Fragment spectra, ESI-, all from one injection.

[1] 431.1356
# Weak
83.014,89.025 [C3H5O3-],117.035 [C8H5O-],153.092 [C9H13O2-],161.046 [C6H9O5-],211.061 [C10H11O5-],219.066
# Medium
71.014 [C3H3O2-],73.030 [C3H5O2-],101.024 [C4H5O3-],113.025 [C5H5O3-],119.050 [C8H7O-],121.030 [C7H5O2-],134.038 [C8H6O2-•],145.030 [C9H5O2-],163.040 [C9H7O3-],193.051 [C10H9O4-],279.088 [C14H15O6-],413.125 [C22H21O8- (H2O lost)]
# Strong
59.014 [C2H3O2-],136.017 [C7H4O3-•],151.040 [C8H7O3-]
Annotation?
The ion is C22H23O9-. CE 27.5.

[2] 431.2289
# Weak
85.030 [C4H5O2-],119.035,209.119 [C12H17O3-]
# Medium
83.014 [C4H3O2-],89.025 [C3H5O3-],113.025 [C5H5O3-],153.092 [C9H13O2-],161.046 [C6H9O5-],209.155 [C13H21O2-],269.045
# Strong
59.014 [C2H3O2-],71.014 [C3H3O2-],73.030 [C3H5O2-],101.025 [C4H5O3-],268.038
Annotation?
Ion C21H35O9-, likely [M-H]- of C21H36O9; structure open. CE 27.5.

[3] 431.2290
# Weak
83.014 [C4H3O2-],117.035,153.092 [C9H13O2-],193.051,209.155,211.061,279.088
# Medium
71.014 [C3H3O2-],73.030 [C3H5O2-],89.024 [C3H5O3-],101.025 [C4H5O3-],113.025 [C5H5O3-],119.050 [C8H7O-],121.030 [C7H5O2-],134.038,136.017 [C7H4O3-•],145.029 [C9H5O2-],151.040 [C8H7O3-],161.046 [C6H9O5-],163.040 [C9H7O3-],413.124
# Strong
59.014 [C2H3O2-]
Identity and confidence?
Ion C21H35O9-, likely [M-H]- of C21H36O9; structure open. CE 27.5.

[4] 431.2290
# Weak
87.009 [C3H3O3-],101.024 [C4H5O3-],113.024,119.035,192.059
# Medium
71.014 [C3H3O2-],85.030 [C4H5O2-],89.024 [C3H5O3-],93.035 [C6H5O-],173.046 [C7H9O5-],213.092 [C14H13O2-]
# Strong
59.014 [C2H3O2-],191.056 [C7H11O6-],257.082
What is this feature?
Ion formula probably C21H35O9-. CE 27.5.

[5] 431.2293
# Weak
57.034,123.082 [C8H11O-],126.101,169.087,191.056 [C7H11O6-]
# Medium
59.014 [C2H3O2-],97.066 [C6H9O-],188.101
# Strong
125.097 [C8H13O-],187.098 [C9H15O4-],261.134 [C12H21O6-],431.229 [C21H35O9- precursor]
Best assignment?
The ion is C21H35O9-. CE 27.5.

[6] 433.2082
# Strong
59.014 [C2H3O2-]
What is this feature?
The ion is C20H33O10-. CE 27.5.
Chance of each structure for C19H32O8 [M+HCOO]-: icariside B5, CC1=CC(=O)CC(C)(C)C1(O)CCC(C)OC1OC(CO)C(O)C(O)C1O (0.30); none of these (0.70)

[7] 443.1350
# Weak
59.014,135.042,161.025 [C9H5O3-],194.054,267.087,371.201
# Medium
61.988,117.035 [C8H5O-],132.022,133.030 [C8H5O2-],149.061 [C9H9O2-],175.040 [C10H7O3-],207.067 [C11H11O4-],235.061 [C12H11O5-],249.077 [C13H13O5-]
# Strong
134.038 [C8H6O2-•],160.017,193.051 [C10H9O4-],443.135 [C23H23O9- precursor]
What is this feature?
The ion is C23H23O9-. Likely class: Cinnamic acids and derivatives. CE 27.5.

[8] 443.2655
# Weak
91.040,96.960,134.037,291.196 [C18H27O3-],306.076
# Medium
121.030 [C7H5O2-],197.118 [C11H17O3-],309.207 [C18H29O4-],399.159
# Strong
59.014 [C2H3O2-]
Identity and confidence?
The ion is C23H39O8-. CE 27.5.

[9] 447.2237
# Weak
89.025 [C3H5O3-],99.009 [C4H3O3-],159.030,191.056 [C7H11O6-],207.138
# Medium
73.030 [C3H5O2-],85.030 [C4H5O2-],101.025 [C4H5O3-],113.025 [C5H5O3-],225.150 [C13H21O3-],387.202
# Strong
59.014 [C2H3O2-],71.014 [C3H3O2-],161.046 [C6H9O5-]
Identity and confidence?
The ion is C21H35O10-. CE 27.5.

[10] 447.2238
# Weak
89.024 [C3H5O3-],159.030,191.056 [C7H11O6-],207.139
# Medium
73.030 [C3H5O2-],85.030 [C4H5O2-],101.025 [C4H5O3-],113.025 [C5H5O3-],225.149 [C13H21O3-],387.203 [C19H31O8- (C2H4O2 lost)]
# Strong
59.014 [C2H3O2-],71.014 [C3H3O2-],161.046 [C6H9O5-]
Annotation?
The ion is C21H35O10-. Likely class: Prenol lipids. CE 27.5.

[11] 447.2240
# Weak
89.025 [C3H5O3-],113.025 [C5H5O3-],191.056 [C7H11O6-],285.041
# Medium
71.014 [C3H3O2-],73.030 [C3H5O2-],96.960,101.025 [C4H5O3-]
# Strong
59.014 [C2H3O2-]
Annotation?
The ion is C21H35O10-. CE 27.5.

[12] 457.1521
# Weak
85.029 [C4H5O2-],192.060,234.068,236.083,291.104 [C19H15O3-],337.109 [C20H17O5-]
# Medium
71.014 [C3H3O2-],93.035 [C6H5O-],135.046 [C8H7O2-],173.045 [C7H9O5-],235.077 [C16H11O2-],252.110,294.090,296.101,309.113,457.151 [C24H25O9- precursor]
# Strong
59.014 [C2H3O2-],191.056 [C7H11O6-],249.092 [C17H13O2-],250.099,251.108 [C17H15O2-],295.098 [C18H15O4-]
What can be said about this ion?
Ion C24H25O9-, likely [M-H]- of C24H26O9; structure open. CE 27.5.

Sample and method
Species named by the depositors: Juncus setchuensis
Mass spectrometer: Q Exactive
Study: Reference metabolome of Juncus setchuensis, several tissues, redundant spectra removed
